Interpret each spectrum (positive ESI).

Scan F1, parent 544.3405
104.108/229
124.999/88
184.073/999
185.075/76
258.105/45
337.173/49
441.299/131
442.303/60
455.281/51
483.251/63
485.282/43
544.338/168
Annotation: Lipid: LPC 20:4 (C28H50NO7P, [M+H]+). Retention 391 s.
Peak formulas, by exact mass: 104.108 C5H14NO+; 124.999 C2H6O4P+; 184.073 C5H15NO4P+; 544.338 C28H51NO7P+ (precursor)

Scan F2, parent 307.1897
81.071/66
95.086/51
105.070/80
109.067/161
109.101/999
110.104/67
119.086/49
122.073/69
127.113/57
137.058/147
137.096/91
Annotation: Ion formula C18H27O4+; adduct and structure open. Retention 308 s.
Peak formulas, by exact mass: 81.071 C6H9+; 95.086 C7H11+; 105.070 C8H9+; 109.101 C8H13+; 119.086 C9H11+; 127.113 C8H15O+; 137.058 C8H9O2+; 137.096 C9H13O+

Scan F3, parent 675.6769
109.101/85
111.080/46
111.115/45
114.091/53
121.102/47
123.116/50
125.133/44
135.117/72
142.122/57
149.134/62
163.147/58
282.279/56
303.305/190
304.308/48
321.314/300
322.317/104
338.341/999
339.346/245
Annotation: Ion formula C44H87N2O2+; adduct and structure open. Class: Fatty Acyls. Retention 572 s.
Peak formulas, by exact mass: 109.101 C8H13+; 111.080 C7H11O+; 111.115 C8H15+; 114.091 C6H12NO+; 121.102 C9H13+; 123.116 C9H15+; 125.133 C9H17+; 135.117 C10H15+; 142.122 C8H16NO+; 163.147 C12H19+; 282.279 C18H36NO+; 303.305 C22H39+; 321.314 C22H41O+; 338.341 C22H44NO+

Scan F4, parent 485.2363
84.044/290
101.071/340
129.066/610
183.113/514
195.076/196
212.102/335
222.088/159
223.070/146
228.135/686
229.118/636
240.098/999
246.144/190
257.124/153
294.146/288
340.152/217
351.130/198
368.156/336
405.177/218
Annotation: Ion C20H33N6O8+, likely [M+H]+ of C20H32N6O8; structure open. Class: Polypeptides. Retention 204 s.
Candidates for C20H32N6O8 [M+H]+, with the chance of each: CC(C)C(NC(=O)C(CCC(N)=O)NC(=O)C(CCC(N)=O)NC(=O)C1CCC(=O)N1)C(=O)O (in silico): 21%; none of these: 79%
Peak formulas, by exact mass: 84.044 C4H6NO+; 101.071 C4H9N2O+; 129.066 C5H9N2O2+; 183.113 C9H15N2O2+; 195.076 C9H11N2O3+; 212.102 C9H14N3O3+; 223.070 C10H11N2O4+; 228.135 C10H18N3O3+; 240.098 C10H14N3O4+; 246.144 C10H20N3O4+; 340.152 C15H22N3O6+; 351.130 C15H19N4O6+; 368.156 C15H22N5O6+; 405.177 C19H25N4O6+ (CH8N2O2 lost)

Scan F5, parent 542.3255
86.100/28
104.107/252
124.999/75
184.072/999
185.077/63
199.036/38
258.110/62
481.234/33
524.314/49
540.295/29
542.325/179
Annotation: lysophosphatidylcholine; LPC 20:5; C28H48NO7P; [M+H]+. Retention 374 s.
Peak formulas, by exact mass: 104.107 C5H14NO+; 124.999 C2H6O4P+; 184.072 C5H15NO4P+; 524.314 C28H47NO6P+ (H2O lost); 542.325 C28H49NO7P+ (precursor)

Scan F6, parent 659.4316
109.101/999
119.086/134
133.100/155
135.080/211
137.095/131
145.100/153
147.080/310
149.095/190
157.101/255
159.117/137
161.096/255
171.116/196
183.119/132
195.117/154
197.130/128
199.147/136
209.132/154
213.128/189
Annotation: Fucoxanthin, C42H58O6, [M+H]+, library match (level 2). SMILES CC(=O)OC1CC(C)(C)C(=C=CC(C)=CC=CC(C)=CC=CC=C(C)C=CC=C(C)C(=O)CC23OC2(C)CC(O)CC3(C)C)C(C)(O)C1. Class: Lipids and lipid-like molecules > Prenol lipids. Retention 507 s.
Peak formulas, by exact mass: 109.101 C8H13+; 119.086 C9H11+; 133.100 C10H13+; 135.080 C9H11O+; 137.095 C9H13O+; 145.100 C11H13+; 147.080 C10H11O+; 149.095 C10H13O+; 157.101 C12H13+; 159.117 C12H15+; 161.096 C11H13O+; 171.116 C13H15+; 195.117 C15H15+; 199.147 C15H19+; 209.132 C16H17+; 213.128 C15H17O+

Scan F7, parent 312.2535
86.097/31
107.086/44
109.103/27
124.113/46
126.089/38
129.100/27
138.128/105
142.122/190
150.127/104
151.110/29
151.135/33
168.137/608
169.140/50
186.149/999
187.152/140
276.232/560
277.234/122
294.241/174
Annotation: Ion C18H34NO3+, likely [M+H]+ of C18H33NO3; structure open. Retention 264 s.
Peak formulas, by exact mass: 107.086 C8H11+; 124.113 C8H14N+; 138.128 C9H16N+; 142.122 C8H16NO+; 150.127 C10H16N+; 168.137 C10H18NO+; 186.149 C10H20NO2+; 276.232 C18H30NO+ (2 H2O lost); 294.241 C18H32NO2+ (H2O lost)

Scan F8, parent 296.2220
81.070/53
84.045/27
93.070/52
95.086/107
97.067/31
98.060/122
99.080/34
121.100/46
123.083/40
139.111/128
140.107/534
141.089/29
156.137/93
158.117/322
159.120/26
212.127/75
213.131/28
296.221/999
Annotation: Ion formula C17H30NO3+; adduct and structure open. Retention 313 s.
Peak formulas, by exact mass: 81.070 C6H9+; 84.045 C4H6NO+; 93.070 C7H9+; 95.086 C7H11+; 98.060 C5H8NO+; 99.080 C6H11O+; 121.100 C9H13+; 139.111 C9H15O+; 140.107 C8H14NO+; 156.137 C9H18NO+; 158.117 C8H16NO2+; 212.127 C11H18NO3+ (C6H12 lost); 296.221 C17H30NO3+ (precursor)

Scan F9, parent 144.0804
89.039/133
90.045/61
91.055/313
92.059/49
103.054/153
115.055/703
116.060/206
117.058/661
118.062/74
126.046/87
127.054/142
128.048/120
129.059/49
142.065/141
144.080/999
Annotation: Ion formula C10H10N+; adduct and structure open. Retention 213 s.
Peak formulas, by exact mass: 89.039 C7H5+ (C3H5N lost); 91.055 C7H7+ (C3H3N lost); 103.054 C8H7+ (C2H3N lost); 115.055 C9H7+ (CH3N lost); 127.054 C10H7+ (NH3 lost); 128.048 C9H6N+ (CH4 lost); 144.080 C10H10N+ (precursor)

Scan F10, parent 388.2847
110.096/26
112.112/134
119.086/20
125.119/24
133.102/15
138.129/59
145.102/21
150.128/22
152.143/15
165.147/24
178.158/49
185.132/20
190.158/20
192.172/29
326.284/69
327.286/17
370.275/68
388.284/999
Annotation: Ion formula C24H38NO3+; adduct and structure open. Retention 270 s.
Peak formulas, by exact mass: 110.096 C7H12N+; 112.112 C7H14N+; 119.086 C9H11+; 133.102 C10H13+; 138.129 C9H16N+; 145.102 C11H13+; 150.128 C10H16N+; 152.143 C10H18N+; 178.158 C12H20N+; 185.132 C14H17+; 190.158 C13H20N+; 326.284 C23H36N+ (CH2O3 lost); 370.275 C24H36NO2+ (H2O lost); 388.284 C24H38NO3+ (precursor)

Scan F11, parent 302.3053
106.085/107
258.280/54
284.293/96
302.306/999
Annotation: Ion formula C18H40NO2+; adduct and structure open. Retention 352 s.
Peak formulas, by exact mass: 258.280 C16H36NO+ (C2H4O lost); 284.293 C18H38NO+ (H2O lost); 302.306 C18H40NO2+ (precursor)

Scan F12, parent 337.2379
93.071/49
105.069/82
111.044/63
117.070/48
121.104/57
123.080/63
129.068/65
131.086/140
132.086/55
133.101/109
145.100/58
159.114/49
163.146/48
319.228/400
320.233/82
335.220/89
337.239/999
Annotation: Ion formula C20H33O4+; adduct and structure open. Retention 392 s.
Peak formulas, by exact mass: 105.069 C8H9+; 111.044 C6H7O2+; 117.070 C9H9+; 123.080 C8H11O+; 131.086 C10H11+; 133.101 C10H13+; 145.100 C11H13+; 319.228 C20H31O3+ (H2O lost); 337.239 C20H33O4+ (precursor)

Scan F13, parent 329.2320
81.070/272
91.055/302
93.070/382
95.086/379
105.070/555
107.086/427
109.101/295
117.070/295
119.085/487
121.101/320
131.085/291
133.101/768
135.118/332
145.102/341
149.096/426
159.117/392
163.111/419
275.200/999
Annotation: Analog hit: 13,14-dihydro Prostaglandin E1 | CCCCCC(O)CCC1C(O)CC(=O)C1CCCCCCC(=O)O | [M+H]+ | delta -28.0313 | -C2H4. (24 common, 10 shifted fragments) That gives C18H32O5 ([M+H]+). The formula is firmer than the structure. Retention 301 s.
Peak formulas, by exact mass: 81.070 C6H9+; 91.055 C7H7+; 93.070 C7H9+; 95.086 C7H11+; 105.070 C8H9+; 107.086 C8H11+; 109.101 C8H13+; 117.070 C9H9+; 119.085 C9H11+; 121.101 C9H13+; 131.085 C10H11+; 133.101 C10H13+; 135.118 C10H15+; 145.102 C11H13+; 149.096 C10H13O+; 159.117 C12H15+; 163.111 C11H15O+; 275.200 C18H27O2+ (3 H2O lost)

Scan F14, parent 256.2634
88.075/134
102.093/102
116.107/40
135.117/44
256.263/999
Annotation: Ion C16H34NO+, likely [M+H]+ of C16H33NO; structure open. Retention 484 s.
Candidates for C16H33NO [M+H]+, with the chance of each: Palmitamide, CCCCCCCCCCCCCCCC(N)=O: 32%; none of these: 68%
Peak formulas, by exact mass: 88.075 C4H10NO+; 116.107 C6H14NO+; 135.117 C10H15+; 256.263 C16H34NO+ (precursor)

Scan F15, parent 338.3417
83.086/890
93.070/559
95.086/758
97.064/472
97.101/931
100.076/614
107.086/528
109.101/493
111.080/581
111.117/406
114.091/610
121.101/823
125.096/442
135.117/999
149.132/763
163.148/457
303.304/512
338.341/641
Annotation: Ion formula C22H44NO+; adduct and structure open. Retention 571 s.
Peak formulas, by exact mass: 83.086 C6H11+; 93.070 C7H9+; 95.086 C7H11+; 97.064 C6H9O+; 97.101 C7H13+; 100.076 C5H10NO+; 107.086 C8H11+; 109.101 C8H13+; 111.080 C7H11O+; 111.117 C8H15+; 114.091 C6H12NO+; 121.101 C9H13+; 125.096 C8H13O+; 135.117 C10H15+; 149.132 C11H17+; 163.148 C12H19+; 303.304 C22H39+ (H2O + NH3 lost); 338.341 C22H44NO+ (precursor)

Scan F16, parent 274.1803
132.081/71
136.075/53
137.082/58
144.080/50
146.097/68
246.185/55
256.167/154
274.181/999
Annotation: Ion C17H24NO2+, likely [M+H]+ of C17H23NO2; structure open. Retention 246 s.
Peak formulas, by exact mass: 132.081 C9H10N+; 136.075 C8H10NO+; 144.080 C10H10N+; 146.097 C10H12N+; 246.185 C16H24NO+ (CO lost); 256.167 C17H22NO+ (H2O lost); 274.181 C17H24NO2+ (precursor)

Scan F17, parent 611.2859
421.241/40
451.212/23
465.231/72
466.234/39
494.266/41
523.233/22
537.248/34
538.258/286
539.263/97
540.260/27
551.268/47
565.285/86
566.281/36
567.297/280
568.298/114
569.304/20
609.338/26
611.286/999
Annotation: Ion C35H39N4O6+, likely [M+H]+ of C35H38N4O6; structure open. Class: Tetrapyrroles and derivatives. Retention 423 s.
Peak formulas, by exact mass: 523.233 C31H31N4O4+ (C4H8O2 lost); 537.248 C32H33N4O4+ (C3H6O2 lost); 538.258 C34H36NO5+ (CH3N3O lost); 551.268 C33H35N4O4+ (C2H4O2 lost); 565.285 C34H37N4O4+ (CH2O2 lost); 567.297 C34H39N4O4+ (CO2 lost); 611.286 C35H39N4O6+ (precursor)

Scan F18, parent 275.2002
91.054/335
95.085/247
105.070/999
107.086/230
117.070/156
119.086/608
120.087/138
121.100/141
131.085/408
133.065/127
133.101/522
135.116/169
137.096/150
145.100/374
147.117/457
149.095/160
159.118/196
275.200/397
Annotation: Ion formula C18H27O2+; adduct and structure open. Class: Fatty Acyls. Co-elutes with F13, which gives this ion as a fragment: possibly formed in the source. Retention 298 s.
Peak formulas, by exact mass: 91.054 C7H7+; 95.085 C7H11+; 105.070 C8H9+; 107.086 C8H11+; 117.070 C9H9+; 119.086 C9H11+; 121.100 C9H13+; 131.085 C10H11+; 133.065 C9H9O+; 133.101 C10H13+; 135.116 C10H15+; 137.096 C9H13O+; 145.100 C11H13+; 147.117 C11H15+; 149.095 C10H13O+; 159.118 C12H15+; 275.200 C18H27O2+ (precursor)

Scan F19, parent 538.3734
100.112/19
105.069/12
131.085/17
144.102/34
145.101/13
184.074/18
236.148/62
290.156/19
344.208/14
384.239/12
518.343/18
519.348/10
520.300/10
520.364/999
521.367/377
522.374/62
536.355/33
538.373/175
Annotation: Best formula C30H51NO7 as [M+H]+; not identified further. Retention 340 s.
Peak formulas, by exact mass: 236.148 C10H22NO5+; 520.364 C30H50NO6+ (H2O lost); 538.373 C30H52NO7+ (precursor)

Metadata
Listed for the study as a whole: Ulva, Gracilaria, Asparagopsis, Halymenia
MS platform: maXis
Preparation in this study: 50% methanol/water extracts of dried seaweed; LC-MS/MS on a Bruker maXis qTOF.
Study design: Untargeted LC-MS/MS profiling of extracts from different seaweed species collected in Hawaii. The design compares species; there are no interventions.
Sample metadata: extract: 50% methanol/water; material: seaweed thallus
Data set: Macroalgae samples from Kona, HI
Keywords: seaweed, macroalgae
Accession: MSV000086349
